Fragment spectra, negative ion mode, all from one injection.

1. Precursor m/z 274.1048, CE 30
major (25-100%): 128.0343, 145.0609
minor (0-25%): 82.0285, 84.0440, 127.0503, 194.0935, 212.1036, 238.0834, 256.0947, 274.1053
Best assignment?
Ion formula C10H16N3O6-; adduct and structure open. Likely class: Carboxylic acids and derivatives. (p = 1.00). Eluted at 9.5 min.
Assigned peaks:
- 127.0503: C5H7N2O2-
- 128.0343: C5H6NO3-
- 145.0609: C5H9N2O3-
- 194.0935: C9H12N3O2-
- 212.1036: C9H14N3O3-
- 238.0834: C10H12N3O4-

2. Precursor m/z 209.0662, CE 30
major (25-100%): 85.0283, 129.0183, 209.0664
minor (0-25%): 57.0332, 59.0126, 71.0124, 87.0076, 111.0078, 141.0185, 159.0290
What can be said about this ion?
Ion formula C7H13O7-; adduct and structure open. (p = 1.00). Eluted at 9.4 min.
Assigned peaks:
- 57.0332: C3H5O-
- 59.0126: C2H3O2-
- 71.0124: C3H3O2-
- 85.0283: C4H5O2-
- 87.0076: C3H3O3-
- 111.0078: C5H3O3-
- 129.0183: C5H5O4-
- 141.0185: C6H5O4-
- 159.0290: C6H7O5-
- 209.0664: precursor

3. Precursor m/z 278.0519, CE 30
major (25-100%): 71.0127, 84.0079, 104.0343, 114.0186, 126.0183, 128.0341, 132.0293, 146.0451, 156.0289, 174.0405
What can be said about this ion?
Ion formula C9H12NO9-; adduct and structure open. Likely class: Carboxylic acids and derivatives. (p = 0.91). Eluted at 9.1 min.
Assigned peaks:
- 71.0127: C3H3O2-
- 84.0079: C3H2NO2-
- 104.0343: C3H6NO3-
- 114.0186: C4H4NO3-
- 126.0183: C5H4NO3-
- 128.0341: C5H6NO3-
- 132.0293: C4H6NO4-
- 146.0451: C5H8NO4-
- 156.0289: C6H6NO4-
- 174.0405: C6H8NO5-

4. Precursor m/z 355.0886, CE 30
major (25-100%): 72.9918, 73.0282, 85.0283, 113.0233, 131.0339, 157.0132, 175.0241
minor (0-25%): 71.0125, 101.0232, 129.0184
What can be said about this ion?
Likely formula C12H20O12 ([M-H]-, ion C12H19O12-). (p = 0.99). Eluted at 9.7 min.
Assigned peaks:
- 71.0125: C3H3O2-
- 72.9918: C2HO3-
- 73.0282: C3H5O2-
- 85.0283: C4H5O2-
- 101.0232: C4H5O3-
- 113.0233: C5H5O3-
- 129.0184: C5H5O4-
- 131.0339: C5H7O4-
- 157.0132: C6H5O5-
- 175.0241: C6H7O6-

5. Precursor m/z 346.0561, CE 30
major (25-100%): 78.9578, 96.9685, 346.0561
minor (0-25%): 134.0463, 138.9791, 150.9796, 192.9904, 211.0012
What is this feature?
C10H14N5O7P, seen as [M-H]-. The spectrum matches adenosine 5'-monophosphate, Nc1ncnc2c1ncn2C1OC(COP(=O)(O)O)C(O)C1O (MSI level 2). Could also be 3'-AMP (Nc1ncnc2c1ncn2C1OC(CO)C(OP(=O)(O)O)C1O). Compound class: Nucleosides, nucleotides, and analogues > Purine nucleotides. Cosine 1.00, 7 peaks. Eluted at 8.9 min.
Assigned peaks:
- 78.9578: O3P-
- 96.9685: H2O4P-
- 346.0561: precursor

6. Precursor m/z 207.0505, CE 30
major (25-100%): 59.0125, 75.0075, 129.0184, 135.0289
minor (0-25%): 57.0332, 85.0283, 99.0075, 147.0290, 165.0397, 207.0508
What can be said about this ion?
Ion formula C7H11O7-; adduct and structure open. (p = 0.99). Eluted at 9.1 min.
Assigned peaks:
- 57.0332: C3H5O-
- 59.0125: C2H3O2-
- 75.0075: C2H3O3-
- 85.0283: C4H5O2-
- 99.0075: C4H3O3-
- 129.0184: C5H5O4-
- 135.0289: C4H7O5-
- 147.0290: C5H7O5-
- 165.0397: C5H9O6-
- 207.0508: precursor

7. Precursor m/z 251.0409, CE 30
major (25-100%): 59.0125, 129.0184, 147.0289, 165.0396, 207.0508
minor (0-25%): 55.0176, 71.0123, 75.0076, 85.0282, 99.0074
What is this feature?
Likely formula C8H12O9 ([M-H]-, ion C8H11O9-). (p = 0.98). Eluted at 9.1 min.
Assigned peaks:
- 55.0176: C3H3O-
- 59.0125: C2H3O2-
- 71.0123: C3H3O2-
- 75.0076: C2H3O3-
- 85.0282: C4H5O2-
- 99.0074: C4H3O3-
- 129.0184: C5H5O4-
- 147.0289: C5H7O5-
- 165.0396: C5H9O6-
- 207.0508: C7H11O7-

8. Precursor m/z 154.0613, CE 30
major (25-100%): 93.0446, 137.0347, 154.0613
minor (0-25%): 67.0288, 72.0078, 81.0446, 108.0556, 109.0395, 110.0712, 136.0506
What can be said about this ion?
Level 2: histidine | C6H9N3O2 | [M-H]- | C(N)(Cc1cnc[nH]1)C(=O)O Isomers are not excluded. Belongs to Carboxylic acids and derivatives. Eluted at 9.4 min.
Assigned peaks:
- 67.0288: C3H3N2-
- 72.0078: C2H2NO2-
- 81.0446: C4H5N2- from *Cc1cnc[nH]1
- 93.0446: C5H5N2-
- 108.0556: C5H6N3-
- 109.0395: C5H5N2O-
- 110.0712: C5H8N3-
- 136.0506: C6H6N3O-
- 137.0347: C6H5N2O2-
- 154.0613: precursor

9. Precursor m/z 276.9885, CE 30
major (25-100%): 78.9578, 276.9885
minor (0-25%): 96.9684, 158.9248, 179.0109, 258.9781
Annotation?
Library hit: 3-Methyl-1,2,3,4-tetrahydroxybutane-1,3-cyclic bisphosphate; C5H12O9P2; [M-H]-; CC1(CO)OP(=O)(O)OP(=O)(O)OCC1O. Compound class: Organic oxoanionic compounds. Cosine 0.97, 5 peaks. Eluted at 9.3 min.
Assigned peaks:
- 78.9578: O3P- metaphosphate
- 96.9684: H2O4P- dihydrogen phosphate
- 158.9248: HO6P2-
- 179.0109: C5H8O5P-
- 258.9781: C5H9O8P2-
- 276.9885: precursor

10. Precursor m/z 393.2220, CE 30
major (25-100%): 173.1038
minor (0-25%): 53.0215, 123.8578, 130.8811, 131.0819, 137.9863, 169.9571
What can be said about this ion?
Ion formula C13H29N8O6-; adduct and structure open. This ion alone may not settle the call. (p = 0.98). Eluted at 9.4 min.
Assigned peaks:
- 131.0819: C5H11N2O2-
- 173.1038: C6H13N4O2-

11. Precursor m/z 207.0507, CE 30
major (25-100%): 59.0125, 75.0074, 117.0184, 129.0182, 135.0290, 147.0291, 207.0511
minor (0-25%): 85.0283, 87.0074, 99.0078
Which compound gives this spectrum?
Ion formula C7H11O7-; adduct and structure open. (p = 0.99). Eluted at 9.7 min.
Assigned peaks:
- 59.0125: C2H3O2-
- 75.0074: C2H3O3-
- 85.0283: C4H5O2-
- 87.0074: C3H3O3-
- 99.0078: C4H3O3-
- 117.0184: C4H5O4-
- 129.0182: C5H5O4-
- 135.0290: C4H7O5-
- 147.0291: C5H7O5-
- 207.0511: precursor

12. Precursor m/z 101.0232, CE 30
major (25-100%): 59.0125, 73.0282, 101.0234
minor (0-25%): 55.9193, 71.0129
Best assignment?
Ion formula C4H5O3-; adduct and structure open. May be an in-source fragment. (p = 0.91). Eluted at 9.0 min.
Assigned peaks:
- 59.0125: C2H3O2-
- 71.0129: C3H3O2-
- 73.0282: C3H5O2-
- 101.0234: precursor

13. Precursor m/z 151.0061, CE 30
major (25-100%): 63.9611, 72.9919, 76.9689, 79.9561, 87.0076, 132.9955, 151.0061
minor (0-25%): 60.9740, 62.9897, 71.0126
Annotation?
Tentative composition C4H7O4S-. (p = 0.86). Eluted at 9.6 min.
Assigned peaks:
- 60.9740: CHOS-
- 62.9897: CH3OS-
- 71.0126: C3H3O2-
- 72.9919: C2HO3-
- 76.9689: CHO2S-
- 87.0076: C3H3O3-
- 132.9955: C4H5O3S-
- 151.0061: precursor

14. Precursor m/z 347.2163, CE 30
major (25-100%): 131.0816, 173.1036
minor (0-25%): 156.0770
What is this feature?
Ion formula C12H27N8O4-; adduct and structure open. Likely class: Carboxylic acids and derivatives. (p = 1.00). Eluted at 9.4 min.
Assigned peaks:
- 131.0816: C5H11N2O2-
- 156.0770: C6H10N3O2-
- 173.1036: C6H13N4O2-

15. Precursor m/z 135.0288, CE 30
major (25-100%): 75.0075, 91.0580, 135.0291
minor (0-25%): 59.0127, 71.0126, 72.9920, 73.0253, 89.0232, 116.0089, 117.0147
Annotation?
Threonic acid, C4H8O5, [M-H]-, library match (level 2). SMILES O=C(O)C(O)C(O)CO. Compound class: Organic oxygen compounds / Organooxygen compounds. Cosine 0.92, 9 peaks. Eluted at 9.1 min.
Assigned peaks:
- 59.0127: C2H3O2- acetate or sugar cross-ring ion
- 71.0126: C3H3O2-
- 72.9920: C2HO3-
- 75.0075: C2H3O3-
- 89.0232: C3H5O3-
- 135.0291: precursor

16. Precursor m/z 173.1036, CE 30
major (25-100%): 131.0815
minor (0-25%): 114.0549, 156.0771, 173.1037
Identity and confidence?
Best structure, with high confidence: Arginine, NC(N)=NCCCC(N)C(=O)O (C6H14N4O2, [M-H]-). Likely class: Carboxylic acids and derivatives. (p = 0.92). Eluted at 9.4 min.
Assigned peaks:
- 131.0815: C5H11N2O2-
- 156.0771: C6H10N3O2-
- 173.1037: precursor
Candidates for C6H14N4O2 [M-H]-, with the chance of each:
- Arginine, NC(N)=NCCCC(N)C(=O)O (92%)
- not listed (8%)

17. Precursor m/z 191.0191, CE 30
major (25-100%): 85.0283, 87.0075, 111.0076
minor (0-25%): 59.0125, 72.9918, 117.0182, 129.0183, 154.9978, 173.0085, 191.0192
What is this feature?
Neutral formula C6H8O7 ([M-H]-); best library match Citric acid, SMILES O=C(O)CC(O)(CC(=O)O)C(=O)O. The spectrum does not separate it from Isocitric acid (O=C(O)CC(C(=O)O)C(O)C(=O)O). Class: Organic acids and derivatives / Carboxylic acids and derivatives. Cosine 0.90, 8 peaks. Eluted at 9.1 min.
Assigned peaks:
- 85.0283: C4H5O2-
- 87.0075: C3H3O3-
- 111.0076: C5H3O3-
- 129.0183: C5H5O4-
- 173.0085: C6H5O6-
- 191.0192: precursor

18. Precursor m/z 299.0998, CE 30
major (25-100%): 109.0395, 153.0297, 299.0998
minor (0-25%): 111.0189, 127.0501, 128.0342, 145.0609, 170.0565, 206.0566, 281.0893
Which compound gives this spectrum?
Ion formula C11H15N4O6-; adduct and structure open. Likely class: Carboxylic acids and derivatives. (p = 0.98). Eluted at 8.9 min.
Assigned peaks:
- 109.0395: C5H5N2O-
- 111.0189: C4H3N2O2-
- 127.0501: C5H7N2O2-
- 128.0342: C5H6NO3-
- 145.0609: C5H9N2O3-
- 153.0297: C6H5N2O3-
- 170.0565: C6H8N3O3-
- 206.0566: C9H8N3O3-
- 281.0893: C11H13N4O5-
- 299.0998: precursor

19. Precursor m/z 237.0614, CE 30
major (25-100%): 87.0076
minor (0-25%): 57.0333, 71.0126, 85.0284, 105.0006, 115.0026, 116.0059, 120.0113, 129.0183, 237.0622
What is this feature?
Ion formula C8H13O8-; adduct and structure open. (p = 1.00). Eluted at 9.1 min.
Assigned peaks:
- 87.0076: C3H3O3-
- 115.0026: C4H3O4-
- 129.0183: C5H5O4-

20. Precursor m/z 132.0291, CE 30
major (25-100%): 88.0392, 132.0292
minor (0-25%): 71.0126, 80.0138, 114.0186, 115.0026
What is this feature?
Ion formula C4H6NO4-; adduct and structure open. Likely class: Carboxylic acids and derivatives. (p = 0.92). Eluted at 9.1 min.
Assigned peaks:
- 71.0126: C3H3O2-
- 88.0392: C3H6NO2-
- 115.0026: C4H3O4-
- 132.0292: precursor

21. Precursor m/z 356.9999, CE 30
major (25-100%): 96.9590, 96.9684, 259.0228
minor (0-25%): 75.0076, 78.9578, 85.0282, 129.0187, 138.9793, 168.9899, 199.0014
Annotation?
Ion formula C6H15O13P2-; adduct and structure open. (p = 0.99). Eluted at 9.7 min.
Assigned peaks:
- 75.0076: C2H3O3-
- 78.9578: O3P-
- 85.0282: C4H5O2-
- 96.9684: H2O4P-
- 129.0187: C5H5O4-
- 138.9793: C2H4O5P-
- 168.9899: C3H6O6P-
- 199.0014: C4H8O7P-

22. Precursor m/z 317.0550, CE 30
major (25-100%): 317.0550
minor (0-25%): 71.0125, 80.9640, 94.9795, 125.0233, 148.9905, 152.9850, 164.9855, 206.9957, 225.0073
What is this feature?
Likely formula C9H18O10S ([M-H]-, ion C9H17O10S-). (p = 0.99). Eluted at 8.9 min.
Assigned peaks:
- 71.0125: C3H3O2-
- 80.9640: HO3S-
- 94.9795: CH3O3S-
- 125.0233: C6H5O3-
- 148.9905: C4H5O4S-
- 152.9850: C3H5O5S-
- 164.9855: C4H5O5S-
- 206.9957: C6H7O6S-
- 225.0073: C6H9O7S-
- 317.0550: precursor
Candidates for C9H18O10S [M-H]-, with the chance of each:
- O=S(=O)(O)CC1OC(OCC(O)CO)C(O)C(O)C1O (44%)
- O=S(=O)(O)CC1OC(OC(CO)CO)C(O)C(O)C1O (19%)
- not listed (37%)

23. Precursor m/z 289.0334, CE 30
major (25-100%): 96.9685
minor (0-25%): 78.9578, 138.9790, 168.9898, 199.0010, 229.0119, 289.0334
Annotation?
Likely formula C7H15O10P ([M-H]-, ion C7H14O10P-). Likely class: Organooxygen compounds. (p = 0.98). Eluted at 9.6 min.
Assigned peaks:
- 78.9578: O3P-
- 96.9685: H2O4P-
- 138.9790: C2H4O5P-
- 199.0010: C4H8O7P-
- 289.0334: precursor
Candidates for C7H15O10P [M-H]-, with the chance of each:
- O=CC(O)C(O)C(O)C(O)C(O)COP(=O)(O)O (11%)
- O=P(O)(O)OCC1OC(O)(CO)C(O)C(O)C1O (6%)
- not listed (83%)

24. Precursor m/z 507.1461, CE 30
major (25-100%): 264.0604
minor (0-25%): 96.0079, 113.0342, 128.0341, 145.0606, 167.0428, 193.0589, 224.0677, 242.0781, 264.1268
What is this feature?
Ion formula C18H24N6NaO10-; adduct and structure open. This ion alone may not settle the call. (p = 0.97). Eluted at 9.0 min.
Assigned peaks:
- 96.0079: C4H2NO2-

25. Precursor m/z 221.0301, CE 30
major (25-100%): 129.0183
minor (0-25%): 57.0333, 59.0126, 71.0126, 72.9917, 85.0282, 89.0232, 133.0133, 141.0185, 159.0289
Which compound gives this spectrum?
Likely formula C7H10O8 ([M-H]-, ion C7H9O8-). (p = 1.00). Eluted at 9.7 min.
Assigned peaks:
- 57.0333: C3H5O-
- 59.0126: C2H3O2-
- 71.0126: C3H3O2-
- 72.9917: C2HO3-
- 85.0282: C4H5O2-
- 89.0232: C3H5O3-
- 129.0183: C5H5O4-
- 133.0133: C4H5O5-
- 141.0185: C6H5O4-
- 159.0289: C6H7O5-
Candidates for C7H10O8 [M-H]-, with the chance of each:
- 2,3,4-trihydroxy-6-oxoheptanedioic acid, O=C(O)C(=O)CC(O)C(O)C(O)C(=O)O (10%)
- 2,4-dihydroxybutane-1,2,4-tricarboxylic acid, O=C(O)CC(O)(CC(O)C(=O)O)C(=O)O (in silico) (9%)
- 2-(2,3-dihydroxypropanoyl)-2-hydroxybutanedioic acid, O=C(O)CC(O)(C(=O)O)C(=O)C(O)CO (6%)
- 3-Deoxy-lyxo-heptulosaric acid, O=C(O)C1OC(O)(C(=O)O)CC(O)C1O (5%)
- not listed (70%)

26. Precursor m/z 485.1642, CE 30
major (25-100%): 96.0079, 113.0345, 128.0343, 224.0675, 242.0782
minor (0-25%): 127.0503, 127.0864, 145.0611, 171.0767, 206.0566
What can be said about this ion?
Ion formula C18H25N6O10-; adduct and structure open. Likely class: Carboxylic acids and derivatives. (p = 0.99). Eluted at 9.0 min.
Assigned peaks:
- 96.0079: C4H2NO2-
- 113.0345: C4H5N2O2-
- 127.0503: C5H7N2O2-
- 128.0343: C5H6NO3-
- 145.0611: C5H9N2O3-
- 171.0767: C7H11N2O3-

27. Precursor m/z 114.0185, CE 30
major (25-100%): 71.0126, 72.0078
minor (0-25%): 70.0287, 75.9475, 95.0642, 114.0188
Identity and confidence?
Likely formula C4H5NO3 ([M-H]-, ion C4H4NO3-). (p = 1.00). Eluted at 9.1 min.
Assigned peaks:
- 70.0287: C3H4NO-
- 71.0126: C3H3O2-
- 72.0078: C2H2NO2-
- 114.0188: precursor
Candidates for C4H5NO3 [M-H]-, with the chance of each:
- 4-oxoazetidine-2-carboxylic acid, O=C1CC(C(=O)O)N1 (45%)
- 1H-pyrrole-2,3,5-triol, Oc1cc(O)c(O)[nH]1 (12%)
- not listed (43%)

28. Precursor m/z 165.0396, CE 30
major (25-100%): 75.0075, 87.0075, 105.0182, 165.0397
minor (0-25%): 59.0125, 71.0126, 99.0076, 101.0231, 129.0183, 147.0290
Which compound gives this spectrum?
Ion formula C5H9O6-; adduct and structure open. Likely class: Organooxygen compounds. (p = 1.00). Eluted at 9.4 min.
Assigned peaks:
- 59.0125: C2H3O2-
- 71.0126: C3H3O2-
- 75.0075: C2H3O3-
- 87.0075: C3H3O3-
- 99.0076: C4H3O3-
- 101.0231: C4H5O3-
- 105.0182: C3H5O4-
- 129.0183: C5H5O4-
- 147.0290: C5H7O5-
- 165.0397: precursor

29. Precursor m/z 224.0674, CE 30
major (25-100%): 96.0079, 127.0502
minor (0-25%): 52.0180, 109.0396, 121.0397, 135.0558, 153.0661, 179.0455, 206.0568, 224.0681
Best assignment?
Ion formula C9H10N3O4-; adduct and structure open. Likely class: Carboxylic acids and derivatives. (p = 0.99). Eluted at 9.0 min.
Assigned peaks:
- 52.0180: C3H2N-
- 96.0079: C4H2NO2-
- 109.0396: C5H5N2O-
- 127.0502: C5H7N2O2-
- 153.0661: C7H9N2O2-
- 179.0455: C8H7N2O3-
- 206.0568: C9H8N3O3-
- 224.0681: precursor

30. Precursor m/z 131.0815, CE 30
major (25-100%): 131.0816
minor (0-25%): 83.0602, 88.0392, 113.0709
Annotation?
Ion formula C5H11N2O2-; adduct and structure open. Likely class: Carboxylic acids and derivatives. (p = 1.00). Eluted at 9.4 min.
Assigned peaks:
- 83.0602: C4H7N2-
- 88.0392: C3H6NO2-
- 113.0709: C5H9N2O-
- 131.0816: precursor

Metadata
Sample origin: Arabidopsis thaliana
Instrument: Thermo Q Exactive HF hybrid Orbitrap
Method: HILIC amide, negative mode
Material: plant tissue
Title: Arabidopsis Nit1 knockout metabolomics
Repository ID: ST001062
